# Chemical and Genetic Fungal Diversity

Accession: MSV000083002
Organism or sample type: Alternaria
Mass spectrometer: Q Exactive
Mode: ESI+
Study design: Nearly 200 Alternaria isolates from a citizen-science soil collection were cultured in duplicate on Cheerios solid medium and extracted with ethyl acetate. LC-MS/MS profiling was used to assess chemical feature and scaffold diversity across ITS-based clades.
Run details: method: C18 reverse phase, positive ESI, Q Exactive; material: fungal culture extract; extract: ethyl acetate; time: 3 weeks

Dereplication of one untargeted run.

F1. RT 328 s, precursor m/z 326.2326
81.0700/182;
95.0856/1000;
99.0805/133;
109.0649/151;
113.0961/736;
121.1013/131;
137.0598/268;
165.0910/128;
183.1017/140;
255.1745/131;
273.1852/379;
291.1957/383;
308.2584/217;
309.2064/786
Composition C18H32NO4+; not identified further.
Annotated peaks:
  81.0700 C6H9+
  95.0856 C7H11+
  99.0805 C6H11O+
  109.0649 C7H9O+
  113.0961 C7H13O+
  137.0598 C8H9O2+
  165.0910 C10H13O2+
  183.1017 C10H15O3+
  255.1745 C18H23O+ (H9NO3 lost)
  273.1852 C18H25O2+ (2 H2O + NH3 lost)
  291.1957 C18H27O3+ (H2O + NH3 lost)
  309.2064 C18H29O4+ (NH3 lost)

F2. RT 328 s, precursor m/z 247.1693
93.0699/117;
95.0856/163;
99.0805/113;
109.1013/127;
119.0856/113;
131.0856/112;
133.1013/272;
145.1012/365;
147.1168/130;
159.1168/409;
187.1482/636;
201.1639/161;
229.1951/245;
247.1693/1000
Composition C16H23O2+; not identified further.
Annotated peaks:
  93.0699 C7H9+
  95.0856 C7H11+
  99.0805 C6H11O+
  109.1013 C8H13+
  119.0856 C9H11+
  131.0856 C10H11+
  145.1012 C11H13+
  147.1168 C11H15+
  159.1168 C12H15+ (C4H8O2 lost)
  187.1482 C14H19+ (C2H4O2 lost)
  201.1639 C15H21+ (CH2O2 lost)
  247.1693 precursor

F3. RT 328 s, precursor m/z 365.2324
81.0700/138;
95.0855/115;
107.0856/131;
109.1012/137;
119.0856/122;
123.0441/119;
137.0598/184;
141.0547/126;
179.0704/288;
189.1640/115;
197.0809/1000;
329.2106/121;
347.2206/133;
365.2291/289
Composition C21H33O5+; not identified further.
Annotated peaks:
  81.0700 C6H9+
  95.0855 C7H11+
  107.0856 C8H11+
  109.1012 C8H13+
  119.0856 C9H11+
  123.0441 C7H7O2+
  137.0598 C8H9O2+
  141.0547 C7H9O3+
  179.0704 C10H11O3+
  189.1640 C14H21+
  197.0809 C10H13O4+
  329.2106 C21H29O3+ (2 H2O lost)
  365.2291 precursor

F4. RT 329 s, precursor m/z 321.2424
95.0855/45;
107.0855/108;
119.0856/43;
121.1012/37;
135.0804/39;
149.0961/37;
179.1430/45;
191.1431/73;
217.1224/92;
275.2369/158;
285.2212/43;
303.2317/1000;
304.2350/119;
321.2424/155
Composition C20H33O3+; not identified further. May be an in-source fragment.
Annotated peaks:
  95.0855 C7H11+
  107.0855 C8H11+
  119.0856 C9H11+
  179.1430 C12H19O+
  191.1431 C13H19O+
  275.2369 C19H31O+ (CH2O2 lost)
  285.2212 C20H29O+ (2 H2O lost)
  303.2317 C20H31O2+ (H2O lost)
  321.2424 precursor

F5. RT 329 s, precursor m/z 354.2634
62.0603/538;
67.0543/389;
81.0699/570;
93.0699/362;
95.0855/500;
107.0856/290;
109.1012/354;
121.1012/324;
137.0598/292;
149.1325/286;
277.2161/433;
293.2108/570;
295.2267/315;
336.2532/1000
Likely formula C20H35NO4 ([M+H]+, ion C20H36NO4+).
Annotated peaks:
  62.0603 C2H8NO+
  67.0543 C5H7+
  81.0699 C6H9+
  93.0699 C7H9+
  95.0855 C7H11+
  107.0856 C8H11+
  109.1012 C8H13+
  137.0598 C8H9O2+
  149.1325 C11H17+
  277.2161 C18H29O2+ (C2H7NO2 lost)
  293.2108 C18H29O3+ (C2H7NO lost)
  295.2267 C18H31O3+ (C2H5NO lost)
  336.2532 C20H34NO3+ (H2O lost)

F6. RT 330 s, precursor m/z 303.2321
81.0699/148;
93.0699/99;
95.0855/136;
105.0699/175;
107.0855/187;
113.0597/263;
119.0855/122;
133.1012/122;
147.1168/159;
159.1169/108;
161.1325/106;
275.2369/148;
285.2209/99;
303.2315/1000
Composition C20H31O2+; not identified further. May be an in-source fragment.
Annotated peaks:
  81.0699 C6H9+
  93.0699 C7H9+
  95.0855 C7H11+
  105.0699 C8H9+
  107.0855 C8H11+
  113.0597 C6H9O2+
  119.0855 C9H11+
  147.1168 C11H15+
  159.1169 C12H15+
  161.1325 C12H17+
  275.2369 C19H31O+ (CO lost)
  285.2209 C20H29O+ (H2O lost)
  303.2315 precursor

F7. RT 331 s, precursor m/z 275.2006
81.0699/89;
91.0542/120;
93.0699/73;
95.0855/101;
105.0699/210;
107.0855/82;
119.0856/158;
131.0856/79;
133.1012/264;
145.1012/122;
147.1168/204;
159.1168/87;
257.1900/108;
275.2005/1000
Composition C18H27O2+; not identified further. Class: Fatty Acyls.
Annotated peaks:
  81.0699 C6H9+
  91.0542 C7H7+
  93.0699 C7H9+
  95.0855 C7H11+
  105.0699 C8H9+
  107.0855 C8H11+
  119.0856 C9H11+
  131.0856 C10H11+
  145.1012 C11H13+
  147.1168 C11H15+
  159.1168 C12H15+
  257.1900 C18H25O+ (H2O lost)
  275.2005 precursor

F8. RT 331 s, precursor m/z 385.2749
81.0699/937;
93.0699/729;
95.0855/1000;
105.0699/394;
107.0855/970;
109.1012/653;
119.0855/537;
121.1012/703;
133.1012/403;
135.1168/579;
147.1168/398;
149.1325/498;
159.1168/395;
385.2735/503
Composition C25H37O3+; not identified further. Class: Prenol lipids.
Annotated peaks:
  81.0699 C6H9+
  93.0699 C7H9+
  95.0855 C7H11+
  105.0699 C8H9+
  107.0855 C8H11+
  109.1012 C8H13+
  119.0855 C9H11+
  135.1168 C10H15+
  147.1168 C11H15+
  149.1325 C11H17+
  159.1168 C12H15+
  385.2735 precursor

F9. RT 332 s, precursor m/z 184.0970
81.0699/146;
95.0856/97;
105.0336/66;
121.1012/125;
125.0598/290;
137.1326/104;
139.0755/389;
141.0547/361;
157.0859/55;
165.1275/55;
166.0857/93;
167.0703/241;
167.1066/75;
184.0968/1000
Likely formula C9H13NO3 ([M+H]+, ion C9H14NO3+).
Annotated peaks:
  81.0699 C6H9+
  95.0856 C7H11+ (C2H3NO3 lost)
  105.0336 C7H5O+ (C2H9NO2 lost)
  125.0598 C7H9O2+ (C2H5NO lost)
  139.0755 C8H11O2+ (CH3NO lost)
  141.0547 C7H9O3+ (C2H5N lost)
  157.0859 C8H13O3+ (HCN lost)
  166.0857 C9H12NO2+ (H2O lost)
  167.0703 C9H11O3+ (NH3 lost)
  184.0968 precursor
Chance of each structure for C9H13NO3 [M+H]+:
  3-Aipta, CC(=O)C1=C(O)C(C(C)C)NC1=O, p=0.19
  not listed, p=0.81

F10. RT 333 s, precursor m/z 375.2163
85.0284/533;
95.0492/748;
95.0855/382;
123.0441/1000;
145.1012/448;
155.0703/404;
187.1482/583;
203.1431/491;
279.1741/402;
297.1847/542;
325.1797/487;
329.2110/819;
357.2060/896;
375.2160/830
Composition C22H31O5+; not identified further. Class: Prenol lipids.
Annotated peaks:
  85.0284 C4H5O2+
  95.0492 C6H7O+
  95.0855 C7H11+
  123.0441 C7H7O2+
  145.1012 C11H13+
  155.0703 C8H11O3+
  187.1482 C14H19+
  203.1431 C14H19O+
  279.1741 C20H23O+ (C2H8O4 lost)
  297.1847 C20H25O2+ (C2H6O3 lost)
  325.1797 C21H25O3+ (CH6O2 lost)
  329.2110 C21H29O3+ (CH2O2 lost)
  357.2060 C22H29O4+ (H2O lost)
  375.2160 precursor

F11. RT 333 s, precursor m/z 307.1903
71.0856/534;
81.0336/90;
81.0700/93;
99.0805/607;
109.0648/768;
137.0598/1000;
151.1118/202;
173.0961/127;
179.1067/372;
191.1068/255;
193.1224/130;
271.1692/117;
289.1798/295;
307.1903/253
Composition C18H27O4+; not identified further.
Annotated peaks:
  71.0856 C5H11+
  81.0336 C5H5O+
  81.0700 C6H9+
  99.0805 C6H11O+
  109.0648 C7H9O+
  137.0598 C8H9O2+
  151.1118 C10H15O+
  173.0961 C12H13O+
  179.1067 C11H15O2+
  191.1068 C12H15O2+
  193.1224 C12H17O2+
  271.1692 C18H23O2+ (2 H2O lost)
  289.1798 C18H25O3+ (H2O lost)
  307.1903 precursor

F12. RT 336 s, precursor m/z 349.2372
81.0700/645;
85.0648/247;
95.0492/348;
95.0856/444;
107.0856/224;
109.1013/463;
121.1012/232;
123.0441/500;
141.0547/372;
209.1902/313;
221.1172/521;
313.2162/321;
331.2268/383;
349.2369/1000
Composition C21H33O4+; not identified further.
Annotated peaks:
  81.0700 C6H9+
  85.0648 C5H9O+
  95.0492 C6H7O+
  95.0856 C7H11+
  107.0856 C8H11+
  109.1013 C8H13+
  123.0441 C7H7O2+
  141.0547 C7H9O3+
  209.1902 C14H25O+
  221.1172 C13H17O3+
  313.2162 C21H29O2+ (2 H2O lost)
  331.2268 C21H31O3+ (H2O lost)
  349.2369 precursor

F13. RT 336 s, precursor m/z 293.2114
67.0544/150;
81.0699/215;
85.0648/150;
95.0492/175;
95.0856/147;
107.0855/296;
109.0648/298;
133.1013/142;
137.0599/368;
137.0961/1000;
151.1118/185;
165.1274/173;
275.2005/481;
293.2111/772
Composition C18H29O3+; not identified further. May be an in-source fragment.
Annotated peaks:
  67.0544 C5H7+
  81.0699 C6H9+
  85.0648 C5H9O+
  95.0492 C6H7O+
  95.0856 C7H11+
  107.0855 C8H11+
  109.0648 C7H9O+
  137.0599 C8H9O2+
  137.0961 C9H13O+
  151.1118 C10H15O+
  165.1274 C11H17O+
  275.2005 C18H27O2+ (H2O lost)
  293.2111 precursor

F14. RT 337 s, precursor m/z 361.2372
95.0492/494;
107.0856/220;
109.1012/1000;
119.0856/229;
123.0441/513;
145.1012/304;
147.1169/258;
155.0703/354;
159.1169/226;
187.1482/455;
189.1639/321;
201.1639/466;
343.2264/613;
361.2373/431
Composition C22H33O4+; not identified further. Class: Prenol lipids.
Annotated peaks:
  95.0492 C6H7O+
  107.0856 C8H11+
  109.1012 C8H13+
  119.0856 C9H11+
  123.0441 C7H7O2+
  145.1012 C11H13+
  147.1169 C11H15+
  155.0703 C8H11O3+
  159.1169 C12H15+
  187.1482 C14H19+
  189.1639 C14H21+
  201.1639 C15H21+
  343.2264 C22H31O3+ (H2O lost)
  361.2373 precursor

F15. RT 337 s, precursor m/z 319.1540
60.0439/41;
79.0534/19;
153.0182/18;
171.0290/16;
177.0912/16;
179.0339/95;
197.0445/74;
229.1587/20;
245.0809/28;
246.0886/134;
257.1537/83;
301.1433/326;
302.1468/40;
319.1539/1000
Likely formula C18H22O5 ([M+H]+, ion C18H23O5+).
Annotated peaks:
  79.0534 C6H7+
  153.0182 C7H5O4+
  171.0290 C7H7O5+
  177.0912 C11H13O2+
  179.0339 C9H7O4+
  197.0445 C9H9O5+
  229.1587 C16H21O+ (C2H2O4 lost)
  245.0809 C14H13O4+ (C4H10O lost)
  246.0886 C14H14O4+•
  257.1537 C17H21O2+ (CH2O3 lost)
  301.1433 C18H21O4+ (H2O lost)
  319.1539 precursor

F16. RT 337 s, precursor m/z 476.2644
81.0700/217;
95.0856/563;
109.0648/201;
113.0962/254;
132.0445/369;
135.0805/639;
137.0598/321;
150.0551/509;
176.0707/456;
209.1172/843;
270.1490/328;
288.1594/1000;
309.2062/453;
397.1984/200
Composition C26H38NO7+; not identified further.
Annotated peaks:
  81.0700 C6H9+
  95.0856 C7H11+
  109.0648 C7H9O+
  113.0962 C7H13O+
  132.0445 C8H6NO+
  135.0805 C9H11O+
  137.0598 C8H9O2+
  150.0551 C8H8NO2+
  176.0707 C10H10NO2+
  209.1172 C12H17O3+
  270.1490 C17H20NO2+
  288.1594 C17H22NO3+
  309.2062 C18H29O4+

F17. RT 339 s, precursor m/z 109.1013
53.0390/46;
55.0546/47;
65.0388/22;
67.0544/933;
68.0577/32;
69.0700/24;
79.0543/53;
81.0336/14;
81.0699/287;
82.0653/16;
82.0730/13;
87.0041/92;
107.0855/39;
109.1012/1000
Composition C8H13+; not identified further. Co-elutes with F12, which gives this ion as a fragment: possibly formed in the source.
Annotated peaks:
  53.0390 C4H5+ (C4H8 lost)
  55.0546 C4H7+ (C4H6 lost)
  67.0544 C5H7+ (C3H6 lost)
  79.0543 C6H7+ (C2H6 lost)
  81.0699 C6H9+ (C2H4 lost)
  109.1012 precursor

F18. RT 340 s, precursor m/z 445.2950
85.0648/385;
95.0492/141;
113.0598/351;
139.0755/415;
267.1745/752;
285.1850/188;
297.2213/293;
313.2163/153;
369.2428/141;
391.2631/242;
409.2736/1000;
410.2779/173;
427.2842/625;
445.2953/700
Composition C27H41O5+; not identified further.
Annotated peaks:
  85.0648 C5H9O+
  95.0492 C6H7O+
  113.0598 C6H9O2+
  139.0755 C8H11O2+
  267.1745 C19H23O+
  285.1850 C19H25O2+
  297.2213 C21H29O+
  313.2163 C21H29O2+
  369.2428 C24H33O3+ (C3H8O2 lost)
  391.2631 C27H35O2+ (3 H2O lost)
  409.2736 C27H37O3+ (2 H2O lost)
  427.2842 C27H39O4+ (H2O lost)
  445.2953 precursor

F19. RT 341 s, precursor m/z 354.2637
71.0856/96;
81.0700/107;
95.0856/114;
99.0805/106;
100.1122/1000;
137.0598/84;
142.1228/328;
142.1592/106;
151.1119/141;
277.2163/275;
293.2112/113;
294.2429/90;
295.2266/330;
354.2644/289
Composition C20H36NO4+; not identified further.
Annotated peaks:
  71.0856 C5H11+
  81.0700 C6H9+
  95.0856 C7H11+
  99.0805 C6H11O+
  100.1122 C6H14N+
  137.0598 C8H9O2+
  142.1228 C8H16NO+
  142.1592 C9H20N+
  151.1119 C10H15O+
  277.2163 C18H29O2+ (C2H7NO2 lost)
  293.2112 C18H29O3+ (C2H7NO lost)
  294.2429 C18H32NO2+ (C2H4O2 lost)
  295.2266 C18H31O3+ (C2H5NO lost)
  354.2644 precursor

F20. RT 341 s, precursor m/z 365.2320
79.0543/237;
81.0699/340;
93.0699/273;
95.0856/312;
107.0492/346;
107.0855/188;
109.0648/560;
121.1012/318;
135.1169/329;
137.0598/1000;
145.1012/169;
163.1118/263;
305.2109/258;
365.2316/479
Composition C21H33O5+; not identified further.
Annotated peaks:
  79.0543 C6H7+
  81.0699 C6H9+
  93.0699 C7H9+
  95.0856 C7H11+
  107.0492 C7H7O+
  107.0855 C8H11+
  109.0648 C7H9O+
  135.1169 C10H15+
  137.0598 C8H9O2+
  145.1012 C11H13+
  163.1118 C11H15O+
  305.2109 C19H29O3+ (C2H4O2 lost)
  365.2316 precursor

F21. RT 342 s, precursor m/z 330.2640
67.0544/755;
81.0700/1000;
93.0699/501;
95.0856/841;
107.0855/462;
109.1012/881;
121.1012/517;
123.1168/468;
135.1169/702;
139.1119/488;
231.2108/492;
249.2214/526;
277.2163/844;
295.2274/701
Likely formula C18H32O4 ([M+NH4]+, ion C18H36NO4+).
Annotated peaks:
  67.0544 C5H7+
  81.0700 C6H9+
  93.0699 C7H9+
  95.0856 C7H11+
  107.0855 C8H11+
  109.1012 C8H13+
  123.1168 C9H15+
  135.1169 C10H15+
  139.1119 C9H15O+
  231.2108 C17H27+ (CH9NO4 lost)
  249.2214 C17H29O+ (CH7NO3 lost)
  277.2163 C18H29O2+ (2 H2O + NH3 lost)
  295.2274 C18H31O3+ (H2O + NH3 lost)

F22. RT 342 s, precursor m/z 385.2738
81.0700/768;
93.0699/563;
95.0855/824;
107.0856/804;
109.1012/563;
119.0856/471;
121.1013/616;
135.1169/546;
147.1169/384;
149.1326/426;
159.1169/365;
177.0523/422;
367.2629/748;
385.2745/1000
C25H38O4, seen as [M+H-H2O]+. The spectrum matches terpestacin, CC1=CCC2(C)C(=O)C(O)=C(C(C)CO)C2CC=C(C)C(O)CCC(C)=CCC1 (MSI level 2). Compound class: Organic oxygen compounds > Organooxygen compounds.
Annotated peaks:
  81.0700 C6H9+
  93.0699 C7H9+
  95.0855 C7H11+
  107.0856 C8H11+
  109.1012 C8H13+
  119.0856 C9H11+
  135.1169 C10H15+
  147.1169 C11H15+
  149.1326 C11H17+
  159.1169 C12H15+
  367.2629 C25H35O2+ (H2O lost)
  385.2745 precursor

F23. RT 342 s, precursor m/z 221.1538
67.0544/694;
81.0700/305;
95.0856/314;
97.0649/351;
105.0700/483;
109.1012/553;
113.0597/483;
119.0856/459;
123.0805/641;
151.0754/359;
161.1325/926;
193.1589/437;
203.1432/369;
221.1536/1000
Composition C14H21O2+; not identified further.
Annotated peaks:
  67.0544 C5H7+
  81.0700 C6H9+
  95.0856 C7H11+
  97.0649 C6H9O+
  105.0700 C8H9+
  109.1012 C8H13+
  113.0597 C6H9O2+
  119.0856 C9H11+
  123.0805 C8H11O+ (C6H10O lost)
  151.0754 C9H11O2+ (C5H10 lost)
  161.1325 C12H17+ (C2H4O2 lost)
  193.1589 C13H21O+ (CO lost)
  203.1432 C14H19O+ (H2O lost)
  221.1536 precursor

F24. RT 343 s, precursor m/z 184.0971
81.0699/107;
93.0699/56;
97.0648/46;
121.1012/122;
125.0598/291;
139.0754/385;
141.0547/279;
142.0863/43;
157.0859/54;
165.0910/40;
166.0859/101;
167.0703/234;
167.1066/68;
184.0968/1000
Composition C9H14NO3+; not identified further.
Annotated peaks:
  81.0699 C6H9+
  93.0699 C7H9+ (C2H5NO3 lost)
  97.0648 C6H9O+ (C3H5NO2 lost)
  125.0598 C7H9O2+ (C2H5NO lost)
  139.0754 C8H11O2+ (CH3NO lost)
  141.0547 C7H9O3+ (C2H5N lost)
  142.0863 C7H12NO2+ (C2H2O lost)
  157.0859 C8H13O3+ (HCN lost)
  166.0859 C9H12NO2+ (H2O lost)
  167.0703 C9H11O3+ (NH3 lost)
  184.0968 precursor

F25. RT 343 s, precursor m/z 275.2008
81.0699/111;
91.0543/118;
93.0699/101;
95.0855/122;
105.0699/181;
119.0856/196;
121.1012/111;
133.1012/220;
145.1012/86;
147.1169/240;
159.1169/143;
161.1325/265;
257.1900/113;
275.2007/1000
Composition C18H27O2+; not identified further. Class: Fatty Acyls.
Annotated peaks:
  81.0699 C6H9+
  91.0543 C7H7+
  93.0699 C7H9+
  95.0855 C7H11+
  105.0699 C8H9+
  119.0856 C9H11+
  145.1012 C11H13+
  147.1169 C11H15+
  159.1169 C12H15+
  161.1325 C12H17+
  257.1900 C18H25O+ (H2O lost)
  275.2007 precursor

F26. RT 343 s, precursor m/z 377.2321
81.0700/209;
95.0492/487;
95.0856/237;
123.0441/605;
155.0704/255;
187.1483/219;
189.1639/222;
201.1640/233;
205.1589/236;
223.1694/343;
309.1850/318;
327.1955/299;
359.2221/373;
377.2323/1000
Composition C22H33O5+; not identified further. Class: Prenol lipids.
Annotated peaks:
  81.0700 C6H9+
  95.0492 C6H7O+
  95.0856 C7H11+
  123.0441 C7H7O2+
  155.0704 C8H11O3+
  187.1483 C14H19+
  189.1639 C14H21+
  201.1640 C15H21+
  205.1589 C14H21O+
  223.1694 C14H23O2+
  309.1850 C21H25O2+ (CH8O3 lost)
  327.1955 C21H27O3+ (CH6O2 lost)
  359.2221 C22H31O4+ (H2O lost)
  377.2323 precursor

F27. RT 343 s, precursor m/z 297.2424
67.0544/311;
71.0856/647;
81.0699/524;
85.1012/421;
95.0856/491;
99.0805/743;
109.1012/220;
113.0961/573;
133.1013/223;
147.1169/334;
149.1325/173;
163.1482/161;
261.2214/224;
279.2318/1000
Composition C18H33O3+; not identified further.
Annotated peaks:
  67.0544 C5H7+
  71.0856 C5H11+
  81.0699 C6H9+
  85.1012 C6H13+
  95.0856 C7H11+
  99.0805 C6H11O+
  109.1012 C8H13+
  113.0961 C7H13O+
  147.1169 C11H15+
  149.1325 C11H17+
  163.1482 C12H19+
  261.2214 C18H29O+ (2 H2O lost)
  279.2318 C18H31O2+ (H2O lost)

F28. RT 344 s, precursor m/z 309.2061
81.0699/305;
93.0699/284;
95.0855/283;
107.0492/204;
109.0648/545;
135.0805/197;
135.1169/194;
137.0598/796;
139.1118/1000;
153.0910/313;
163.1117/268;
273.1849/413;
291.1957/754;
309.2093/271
Composition C18H29O4+; not identified further.
Annotated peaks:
  81.0699 C6H9+
  93.0699 C7H9+
  95.0855 C7H11+
  107.0492 C7H7O+
  109.0648 C7H9O+
  135.0805 C9H11O+
  135.1169 C10H15+
  137.0598 C8H9O2+
  139.1118 C9H15O+
  153.0910 C9H13O2+
  163.1117 C11H15O+
  273.1849 C18H25O2+ (2 H2O lost)
  291.1957 C18H27O3+ (H2O lost)
  309.2093 precursor

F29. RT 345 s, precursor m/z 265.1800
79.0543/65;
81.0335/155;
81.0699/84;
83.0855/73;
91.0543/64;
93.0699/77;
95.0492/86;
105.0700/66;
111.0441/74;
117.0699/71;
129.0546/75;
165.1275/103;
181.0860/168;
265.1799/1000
Composition C16H25O3+; not identified further.
Annotated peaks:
  79.0543 C6H7+
  81.0335 C5H5O+
  81.0699 C6H9+
  83.0855 C6H11+
  91.0543 C7H7+
  93.0699 C7H9+
  95.0492 C6H7O+
  105.0700 C8H9+
  111.0441 C6H7O2+
  117.0699 C9H9+
  129.0546 C6H9O3+
  165.1275 C11H17O+
  181.0860 C10H13O3+ (C6H12 lost)
  265.1799 precursor

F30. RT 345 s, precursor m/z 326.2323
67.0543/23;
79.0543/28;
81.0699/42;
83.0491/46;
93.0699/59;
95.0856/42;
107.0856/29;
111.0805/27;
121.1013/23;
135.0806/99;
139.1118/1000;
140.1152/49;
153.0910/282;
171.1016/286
Likely formula C18H28O4 ([M+NH4]+, ion C18H32NO4+).
Annotated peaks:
  81.0699 C6H9+
  83.0491 C5H7O+
  93.0699 C7H9+
  95.0856 C7H11+
  135.0806 C9H11O+
  139.1118 C9H15O+
  153.0910 C9H13O2+
  171.1016 C9H15O3+

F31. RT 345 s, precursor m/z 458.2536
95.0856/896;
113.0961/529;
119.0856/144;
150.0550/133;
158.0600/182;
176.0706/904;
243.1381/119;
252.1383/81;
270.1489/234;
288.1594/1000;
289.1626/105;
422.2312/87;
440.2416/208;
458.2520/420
Composition C26H36NO6+; not identified further.
Annotated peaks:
  95.0856 C7H11+
  113.0961 C7H13O+
  119.0856 C9H11+
  150.0550 C8H8NO2+
  158.0600 C10H8NO+
  176.0706 C10H10NO2+
  243.1381 C16H19O2+
  252.1383 C17H18NO+
  270.1489 C17H20NO2+
  288.1594 C17H22NO3+
  458.2520 precursor

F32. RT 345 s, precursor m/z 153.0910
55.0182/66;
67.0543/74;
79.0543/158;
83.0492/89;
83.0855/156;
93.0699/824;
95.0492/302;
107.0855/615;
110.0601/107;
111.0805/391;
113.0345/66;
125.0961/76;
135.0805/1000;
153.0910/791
Composition C9H13O2+; not identified further. May be an in-source fragment.
Annotated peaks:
  55.0182 C3H3O+ (C6H10O lost)
  67.0543 C5H7+ (C4H6O2 lost)
  79.0543 C6H7+ (C3H6O2 lost)
  83.0492 C5H7O+ (C4H6O lost)
  83.0855 C6H11+ (C3H2O2 lost)
  93.0699 C7H9+ (C2H4O2 lost)
  95.0492 C6H7O+ (C3H6O lost)
  107.0855 C8H11+ (CH2O2 lost)
  111.0805 C7H11O+ (C2H2O lost)
  125.0961 C8H13O+ (CO lost)
  135.0805 C9H11O+ (H2O lost)
  153.0910 precursor

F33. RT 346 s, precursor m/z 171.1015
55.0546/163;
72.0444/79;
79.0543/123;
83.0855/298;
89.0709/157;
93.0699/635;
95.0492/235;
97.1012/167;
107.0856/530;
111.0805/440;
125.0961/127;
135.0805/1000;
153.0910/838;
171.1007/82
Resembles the [M+H]+ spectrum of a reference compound (CC=CC(CC(=O)O)CC(=O)O, m/z 173.0808); the precursor differs by +CH2 -O. Likely C9H14O3, observed as [M+H]+. Treat the relationship as a lead only. Possibly an in-source product of F30.
Annotated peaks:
  79.0543 C6H7+ (C3H8O3 lost)
  83.0855 C6H11+ (C3H4O3 lost)
  93.0699 C7H9+ (C2H6O3 lost)
  95.0492 C6H7O+ (C3H8O2 lost)
  107.0856 C8H11+ (CH2O2 + H2O lost)
  111.0805 C7H11O+ (C2H4O2 lost)
  125.0961 C8H13O+ (CH2O2 lost)
  135.0805 C9H11O+ (2 H2O lost)
  153.0910 C9H13O2+ (H2O lost)
  171.1007 precursor
